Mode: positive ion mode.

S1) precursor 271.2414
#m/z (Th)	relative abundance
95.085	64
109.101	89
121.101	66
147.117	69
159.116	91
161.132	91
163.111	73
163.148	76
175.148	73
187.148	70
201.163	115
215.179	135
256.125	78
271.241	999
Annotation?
Ion formula C20H31+; adduct and structure open. Estimated probability 1.00. Retention 1239 s.
Peak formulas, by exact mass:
- 271.241: C20H31+ precursor
- 215.179: C16H23+ (C4H8 lost)
- 201.163: C15H21+ (C5H10 lost)
- 187.148: C14H19+ (C6H12 lost)
- 175.148: C13H19+ (C7H12 lost)
- 163.148: C12H19+
- 161.132: C12H17+
- 159.116: C12H15+
- 147.117: C11H15+
- 121.101: C9H13+
- 109.101: C8H13+
- 95.085: C7H11+

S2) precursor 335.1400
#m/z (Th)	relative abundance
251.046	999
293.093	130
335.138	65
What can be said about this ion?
C18H24O4P+; most likely C18H23O4P as [M+H]+. No structure assigned. Likely class: Organic phosphoric acids and derivatives. Estimated probability 0.98. Retention 1269 s.
Structure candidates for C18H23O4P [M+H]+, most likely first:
- bis(2-propan-2-ylphenyl) hydrogen phosphate, CC(C)c1ccccc1OP(=O)(O)Oc1ccccc1C(C)C 0.06
- bis(4-propan-2-ylphenyl) hydrogen phosphate, CC(C)c1ccc(OP(=O)(O)Oc2ccc(C(C)C)cc2)cc1 0.06
- bis(3-propan-2-ylphenyl) hydrogen phosphate, CC(C)c1cccc(OP(=O)(O)Oc2cccc(C(C)C)c2)c1 0.06
- none of these 0.82
Peak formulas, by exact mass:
- 335.138: C18H24O4P+ precursor
- 293.093: C15H18O4P+ (C3H6 lost)
- 251.046: C12H12O4P+ (C6H12 lost)

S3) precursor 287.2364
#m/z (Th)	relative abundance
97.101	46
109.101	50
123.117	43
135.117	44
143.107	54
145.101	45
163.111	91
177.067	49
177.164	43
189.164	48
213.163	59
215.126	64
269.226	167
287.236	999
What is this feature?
Ion formula C20H31O+; adduct and structure open. Estimated probability 1.00. Retention 1269 s.
Peak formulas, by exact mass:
- 287.236: C20H31O+ precursor
- 269.226: C20H29+ (H2O lost)
- 213.163: C16H21+ (C4H10O lost)
- 189.164: C14H21+ (C6H10O lost)
- 177.164: C13H21+
- 163.111: C11H15O+
- 145.101: C11H13+
- 135.117: C10H15+
- 123.117: C9H15+
- 109.101: C8H13+
- 97.101: C7H13+

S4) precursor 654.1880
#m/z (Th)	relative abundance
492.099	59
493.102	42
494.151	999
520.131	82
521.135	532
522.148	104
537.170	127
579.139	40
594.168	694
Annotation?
No annotation. Retention 1280 s.

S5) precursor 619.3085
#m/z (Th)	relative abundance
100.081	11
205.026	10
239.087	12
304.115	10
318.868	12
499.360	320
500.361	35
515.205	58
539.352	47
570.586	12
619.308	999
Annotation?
Unassigned. Retention 1289 s.

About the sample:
Source given for the study: environmental samples
Mass spectrometer: Q Exactive
Preparation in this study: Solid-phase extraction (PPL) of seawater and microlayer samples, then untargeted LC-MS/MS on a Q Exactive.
Run details: material: dissolved organic matter; setting: seaspray mesocosm; extract: solid-phase extraction (PPL)
Data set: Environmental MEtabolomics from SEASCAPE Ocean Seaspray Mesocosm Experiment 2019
